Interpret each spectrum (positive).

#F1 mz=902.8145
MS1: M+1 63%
81.070 8 C6H9+
83.086 7 C6H11+
95.086 10 C7H11+
265.252 9 C18H33O+
339.289 9 C21H39O3+
577.518 30 C37H69O4+
601.517 8
603.533 100 C39H71O4+
605.550 10 C39H73O4+
629.549 15 C41H73O4+
Interpretation: Lipid: TG 54:3 (C57H104O6, [M+NH4]+). Only the total of carbons and double bonds is known. RT = 17.7 min CE 25.

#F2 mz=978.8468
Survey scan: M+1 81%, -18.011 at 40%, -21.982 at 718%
81.070 14 C6H9+
83.086 11 C6H11+
95.086 17 C7H11+
97.101 10 C7H13+
109.101 13 C8H13+
121.101 9 C9H13+
633.580 100 C41H77O4+
649.516 11
677.547 9
679.565 13 C45H75O4+
Interpretation: Ion C63H112NO6+, likely [M+NH4]+ of C63H108O6; structure open. Confidence 0.98. RT = 17.7 min CE 25.

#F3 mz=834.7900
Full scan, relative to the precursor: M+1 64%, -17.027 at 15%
83.086 38 C6H11+
85.102 32 C6H13+
95.086 19 C7H11+
97.101 39 C7H13+
111.117 27 C8H15+
535.507 77 C35H67O3+
549.486 45 C35H65O4+
561.523 70 C37H69O3+
563.539 100 C37H71O3+
589.554 53 C39H73O3+
Interpretation: Ion C53H104NO5+, likely [M+NH4]+ of C53H100O5; structure open. Confidence 0.98. RT = 17.7 min CE 25.

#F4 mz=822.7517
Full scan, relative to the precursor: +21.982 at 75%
81.070 9 C6H9+
83.086 7 C6H11+
95.086 13 C7H11+
109.101 9 C8H13+
184.073 12
239.237 8 C16H31O+
523.471 56 C33H63O4+
549.487 100 C35H65O4+
551.502 32
577.518 50
Interpretation: Lipid: TG 48:1 (C51H96O6, [M+NH4]+). Sum composition; the individual chains are not resolved. RT = 17.7 min CE 25.

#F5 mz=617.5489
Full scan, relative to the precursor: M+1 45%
81.070 13 C6H9+
83.086 13 C6H11+
95.086 18 C7H11+
97.101 12 C7H13+
109.101 11 C8H13+
121.101 9 C9H13+
135.117 9 C10H15+
265.252 6 C18H33O+
279.267 6
617.549 100 precursor
Interpretation: Composition C40H73O4+; not identified further. Confidence 0.99. RT = 17.7 min CE 25.

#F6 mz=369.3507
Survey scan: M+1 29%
95.086 7 C7H11+
109.101 7 C8H13+
135.117 10 C10H15+
147.116 16 C11H15+
149.132 6 C11H17+
161.132 12 C12H17+
175.148 6 C13H19+
215.179 5 C16H23+
243.210 6 C18H27+
369.350 100 precursor
Interpretation: Composition C27H45+; not identified further. May be an in-source fragment. Confidence 1.00. RT = 17.6 min CE 25.

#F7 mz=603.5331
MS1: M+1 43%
81.070 18 C6H9+
83.086 17 C6H11+
95.086 25 C7H11+
97.101 15 C7H13+
109.101 14 C8H13+
121.101 14 C9H13+
135.117 14 C10H15+
149.132 7 C11H17+
265.252 18 C18H33O+
603.533 100 precursor
Interpretation: Composition C39H71O4+; not identified further. Confidence 1.00. RT = 17.6 min CE 25.

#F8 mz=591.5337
81.070 15 C6H9+
83.086 15 C6H11+
95.086 22 C7H11+
97.101 14 C7H13+
109.101 14 C8H13+
111.117 6 C8H15+
123.117 8 C9H15+
135.117 5 C10H15+
265.252 7 C18H33O+
591.533 100 precursor
Interpretation: Composition C38H71O4+; not identified further. Confidence 1.00. RT = 17.6 min CE 25.

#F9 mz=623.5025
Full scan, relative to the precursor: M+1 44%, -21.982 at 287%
79.055 11 C6H7+
81.070 17 C6H9+
85.102 12 C6H13+
91.055 16 C7H7+
93.070 12 C7H9+
95.086 21 C7H11+
109.101 12 C8H13+
119.086 10 C9H11+
131.085 12 C10H11+
623.502 100 precursor
Interpretation: Ion C41H67O4+, likely [M+H-H2O]+ of C41H68O5; structure open. Confidence 0.94. RT = 17.7 min CE 25.

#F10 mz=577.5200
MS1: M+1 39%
81.070 16 C6H9+
83.086 16 C6H11+
85.102 10 C6H13+
95.086 23 C7H11+
97.101 12 C7H13+
109.101 15 C8H13+
135.117 8 C10H15+
239.236 8 C16H31O+
265.252 9 C18H33O+
577.517 100 precursor
Interpretation: Composition C37H69O4+; not identified further. Confidence 1.00. RT = 17.7 min CE 25.

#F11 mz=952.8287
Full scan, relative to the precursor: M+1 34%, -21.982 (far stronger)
81.070 18 C6H9+
83.086 12 C6H11+
95.086 24 C7H11+
109.101 16 C8H13+
341.306 14 C21H41O3+
605.548 24
607.565 100 C39H75O4+
623.502 13 C41H67O4+
651.533 34 C43H71O4+
679.563 13
Interpretation: Ion C61H110NO6+, likely [M+NH4]+ of C61H106O6; structure open. Confidence 0.97. RT = 17.7 min CE 25.

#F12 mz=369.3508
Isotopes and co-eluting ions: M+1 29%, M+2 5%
95.086 7 C7H11+
109.101 8 C8H13+
135.117 10 C10H15+
147.116 17 C11H15+
149.132 6 C11H17+
161.132 14 C12H17+
175.148 7 C13H19+
215.179 6 C16H23+
243.210 6
369.351 100 precursor
Interpretation: Composition C27H45+; not identified further. May be an in-source fragment. Confidence 1.00. RT = 17.7 min CE 25.

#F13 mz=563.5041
81.070 25 C6H9+
83.086 62 C6H11+
85.102 100 C6H13+
95.086 32 C7H11+
97.101 63 C7H13+
99.117 14 C7H15+
109.101 22 C8H13+
111.117 33 C8H15+
121.101 10 C9H13+
123.117 11 C9H15+
Interpretation: Ion C36H67O4+, likely [M+H-H2O]+ of C36H68O5; structure open. Confidence 0.91. RT = 17.7 min CE 25.

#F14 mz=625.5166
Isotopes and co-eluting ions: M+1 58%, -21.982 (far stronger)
81.070 19 C6H9+
83.086 12 C6H11+
91.055 13 C7H7+
93.070 11 C7H9+
95.086 23 C7H11+
105.070 9 C8H9+
109.101 13 C8H13+
119.086 11 C9H11+
339.289 23 C21H39O3+
625.517 100 precursor
Interpretation: Ion C41H69O4+, likely [M+H-H2O]+ of C41H70O5; structure open. Confidence 0.90. RT = 17.7 min CE 25.

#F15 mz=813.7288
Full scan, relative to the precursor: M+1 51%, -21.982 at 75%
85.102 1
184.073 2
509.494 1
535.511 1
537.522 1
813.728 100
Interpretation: No annotation. RT = 17.7 min CE 25.

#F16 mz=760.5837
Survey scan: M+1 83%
184.073 100 C5H15NO4P+
760.584 6 precursor
Interpretation: Ion C42H83NO8P+, likely [M+H]+ of C42H82NO8P; structure open. Confidence 0.94. RT = 17.7 min CE 25.

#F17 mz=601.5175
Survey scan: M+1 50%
81.070 23 C6H9+
83.086 12 C6H11+
95.086 26 C7H11+
97.101 9 C7H13+
109.101 15 C8H13+
121.101 11 C9H13+
123.117 8 C9H15+
135.117 9 C10H15+
265.252 8 C18H33O+
601.518 100 precursor
Interpretation: Composition C39H69O4+; not identified further. Class: Glycerolipids. Confidence 1.00. RT = 17.6 min CE 25.

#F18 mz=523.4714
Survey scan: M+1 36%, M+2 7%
81.070 13 C6H9+
83.086 9 C6H11+
85.102 16 C6H13+
95.086 22 C7H11+
97.101 8 C7H13+
109.101 15 C8H13+
123.117 9 C9H15+
211.205 13 C14H27O+
239.237 8 C16H31O+
523.471 100 precursor
Interpretation: Ion formula probably C33H63O4+. Confidence 0.66. RT = 17.7 min CE 25.

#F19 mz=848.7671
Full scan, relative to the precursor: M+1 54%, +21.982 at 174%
81.070 13 C6H9+
83.086 10 C6H11+
95.086 17 C7H11+
97.101 10 C7H13+
109.101 11 C8H13+
265.252 10
549.487 100 C35H65O4+
575.502 54 C37H67O4+
577.518 51
603.533 24 C39H71O4+
Interpretation: Lipid: TG 50:2 (C53H98O6, [M+NH4]+). RT = 17.7 min CE 25.

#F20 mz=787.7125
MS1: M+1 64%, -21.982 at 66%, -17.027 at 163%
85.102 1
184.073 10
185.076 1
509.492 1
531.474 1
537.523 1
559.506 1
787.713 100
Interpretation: No confident match or formula. RT = 17.7 min CE 25.

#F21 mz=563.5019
81.070 19 C6H9+
83.086 24 C6H11+
85.102 59 C6H13+
95.086 25 C7H11+
97.101 24 C7H13+
99.117 10 C7H15+
109.101 18 C8H13+
111.117 12 C8H15+
121.101 10 C9H13+
563.503 100 precursor
Interpretation: Ion C36H67O4+, likely [M+H-H2O]+ of C36H68O5; structure open. Confidence 0.93. RT = 17.6 min CE 25.

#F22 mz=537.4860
81.070 9 C6H9+
83.086 13 C6H11+
85.102 100 C6H13+
95.086 13 C7H11+
97.101 11 C7H13+
99.117 17 C7H15+
109.101 9 C8H13+
113.132 8 C8H17+
123.117 6 C9H15+
239.236 8 C16H31O+
Interpretation: Composition C34H65O4+; not identified further. Confidence 0.98. RT = 17.7 min CE 25.

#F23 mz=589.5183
81.070 25 C6H9+
83.086 40 C6H11+
85.102 18 C6H13+
95.086 30 C7H11+
97.101 40 C7H13+
109.101 18 C8H13+
111.117 20 C8H15+
121.101 16 C9H13+
135.117 14 C10H15+
589.517 100 precursor
Interpretation: Composition C38H69O4+; not identified further. Confidence 0.99. RT = 17.6 min CE 25.

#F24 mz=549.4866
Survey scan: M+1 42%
81.070 14 C6H9+
83.086 13 C6H11+
85.102 9 C6H13+
95.086 20 C7H11+
97.101 10 C7H13+
109.101 12 C8H13+
121.101 8 C9H13+
123.117 8 C9H15+
135.117 6 C10H15+
549.487 100 precursor
Interpretation: Composition C35H65O4+; not identified further. Confidence 1.00. RT = 17.7 min CE 25.

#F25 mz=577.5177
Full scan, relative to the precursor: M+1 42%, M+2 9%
81.070 17 C6H9+
83.086 14 C6H11+
85.101 9 C6H13+
95.086 23 C7H11+
97.101 11 C7H13+
109.101 16 C8H13+
121.101 8 C9H13+
239.236 8 C16H31O+
265.252 9 C18H33O+
577.517 100 precursor
Interpretation: Composition C37H69O4+; not identified further. Confidence 1.00. RT = 17.6 min CE 25.

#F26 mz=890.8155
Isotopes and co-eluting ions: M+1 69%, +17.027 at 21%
81.070 6 C6H9+
83.086 6 C6H11+
95.086 8 C7H11+
97.101 5 C7H13+
109.101 7 C8H13+
265.252 8 C18H33O+
563.502 5 C36H67O4+
591.533 100
603.533 46
Interpretation: Level 3: TG 53:2 | C56H104O6 | [M+NH4]+. RT = 17.6 min CE 25.

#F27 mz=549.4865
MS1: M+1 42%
81.070 16 C6H9+
83.086 12 C6H11+
85.102 9 C6H13+
95.086 21 C7H11+
97.101 11 C7H13+
109.101 14 C8H13+
121.101 8 C9H13+
123.117 8 C9H15+
135.117 7 C10H15+
549.486 100 precursor
Interpretation: Composition C35H65O4+; not identified further. Confidence 1.00. RT = 17.6 min CE 25.

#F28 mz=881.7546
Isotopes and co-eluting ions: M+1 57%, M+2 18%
83.086 1 C6H11+
95.086 1 C7H11+
109.101 1 C8H13+
265.252 1 C18H33O+
577.517 6 C35H70NaO4+
597.482 1
599.499 10 C37H68NaO4+
603.533 3 C37H72NaO4+
625.515 5
881.754 100 precursor
Interpretation: Ion C55H102NaO6+, likely [M+Na]+ of C55H102O6; structure open. Confidence 0.98. RT = 17.6 min CE 25.

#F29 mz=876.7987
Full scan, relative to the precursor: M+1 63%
81.070 5 C6H9+
83.086 6 C6H11+
95.086 10 C7H11+
97.101 5 C7H13+
109.101 6 C8H13+
265.253 8 C18H33O+
575.504 7 C37H67O4+
577.518 100 C37H69O4+
603.534 46 C39H71O4+
605.548 7
Interpretation: [M+NH4]+ of TG 52:2, C55H102O6 (rule-based lipid annotation). Sum composition; the individual chains are not resolved. RT = 17.7 min CE 25.

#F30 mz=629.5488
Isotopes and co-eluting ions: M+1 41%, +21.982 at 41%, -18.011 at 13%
81.070 18 C6H9+
83.086 11 C6H11+
95.086 22 C7H11+
97.101 9 C7H13+
109.101 14 C8H13+
121.101 11 C9H13+
123.117 7 C9H15+
135.117 9 C10H15+
339.289 20 C21H39O3+
629.548 100 precursor
Interpretation: Composition C41H73O4+; not identified further. Confidence 0.99. RT = 17.7 min CE 25.

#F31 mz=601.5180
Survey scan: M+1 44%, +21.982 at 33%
81.070 22 C6H9+
83.086 12 C6H11+
95.086 26 C7H11+
97.101 9 C7H13+
109.101 15 C8H13+
121.101 13 C9H13+
123.117 8 C9H15+
135.117 10 C10H15+
339.289 9 C21H39O3+
601.518 100 precursor
Interpretation: Composition C39H69O4+; not identified further. Confidence 1.00. RT = 17.7 min CE 25.

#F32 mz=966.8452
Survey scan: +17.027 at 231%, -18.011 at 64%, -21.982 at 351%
81.070 73 C6H9+
83.086 48 C6H11+
95.086 100 C7H11+
109.101 66 C8H13+
121.101 55 C9H13+
591.533 62 C38H71O4+
619.564 60
645.580 52 C42H77O4+
667.566 73 C44H75O4+
908.772 76 C58H102NO6+ (loss of C4H10)
Interpretation: Composition C62H112NO6+; not identified further. Confidence 0.98. RT = 17.7 min CE 25.

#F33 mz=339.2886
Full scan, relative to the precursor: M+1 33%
81.070 9 C6H9+
83.086 11 C6H11+
95.086 11 C7H11+
97.101 8 C7H13+
109.101 7 C8H13+
121.101 6 C9H13+
135.117 7 C10H15+
149.132 4 C11H17+
265.252 4 C18H33O+ (loss of C3H6O2)
339.290 100 precursor
Interpretation: Composition C21H39O3+; not identified further. Class: Glycerolipids. May be an in-source fragment. Confidence 1.00. RT = 17.7 min CE 25.

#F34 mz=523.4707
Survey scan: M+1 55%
81.070 12 C6H9+
83.086 9 C6H11+
85.102 16 C6H13+
95.086 21 C7H11+
97.101 8 C7H13+
109.101 14 C8H13+
123.117 8 C9H15+
211.205 13 C14H27O+
239.236 9 C16H31O+
523.471 100 precursor
Interpretation: Ion formula probably C33H63O4+. Confidence 0.66. RT = 17.6 min CE 25.

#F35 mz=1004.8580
81.070 36 C6H9+
83.086 21 C6H11+
95.086 39 C7H11+
97.101 21 C7H13+
109.101 29 C8H13+
121.101 26 C9H13+
631.564 48
659.596 100 C43H79O4+
677.548 20
705.581 36 C47H77O4+
Interpretation: Level 3: TG 62:8 | C65H110O6 | [M+NH4]+. Sum composition; the individual chains are not resolved. RT = 17.6 min CE 25.

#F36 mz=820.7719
83.086 29 C6H11+
85.102 57 C6H13+
95.086 22 C7H11+
97.101 28 C7H13+
184.073 33 C9H12O4+•
521.483 30
535.510 52 C35H67O3+
549.526 100 C36H69O3+
561.500 27
575.524 28
Interpretation: Ion C52H102NO5+; neutral C52H98O5, RDBE 4; structure open. RT = 17.6 min CE 25.

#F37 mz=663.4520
81.070 5
83.086 14
95.086 6
97.101 16
111.117 8
439.202 18 C26H32O4P+
495.265 100 C30H40O4P+
551.327 79 C34H48O4P+
607.390 51 C38H56O4P+ (loss of C4H8)
663.450 12 precursor
Interpretation: C42H63O4P, [M+H]+: Tris(2,4-di-tert-butylphenyl)phosphate or an isomer (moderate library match). CC(C)(C)c1ccc(OP(=O)(Oc2ccc(C(C)(C)C)cc2C(C)(C)C)Oc2ccc(C(C)(C)C)cc2C(C)(C)C)c(C(C)(C)C)c1. RT = 17.7 min CE 25.

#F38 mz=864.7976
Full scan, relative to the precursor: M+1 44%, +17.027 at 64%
81.070 12 C6H9+
83.086 11 C6H11+
95.086 18 C7H11+
97.101 10 C7H13+
109.101 13 C8H13+
123.117 8 C9H15+
265.252 8 C18H33O+
565.517 100
577.518 90
591.533 90 C38H71O4+
Interpretation: [M+NH4]+ of TG 51:1, C54H102O6 (rule-based lipid annotation). RT = 17.6 min CE 25.

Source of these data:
Organism or sample type: Homo sapiens
MS platform: ABI Sciex 6600 TripleTOF
Genotype: circLARP2 knockout
Material: Cultured cells
Strain: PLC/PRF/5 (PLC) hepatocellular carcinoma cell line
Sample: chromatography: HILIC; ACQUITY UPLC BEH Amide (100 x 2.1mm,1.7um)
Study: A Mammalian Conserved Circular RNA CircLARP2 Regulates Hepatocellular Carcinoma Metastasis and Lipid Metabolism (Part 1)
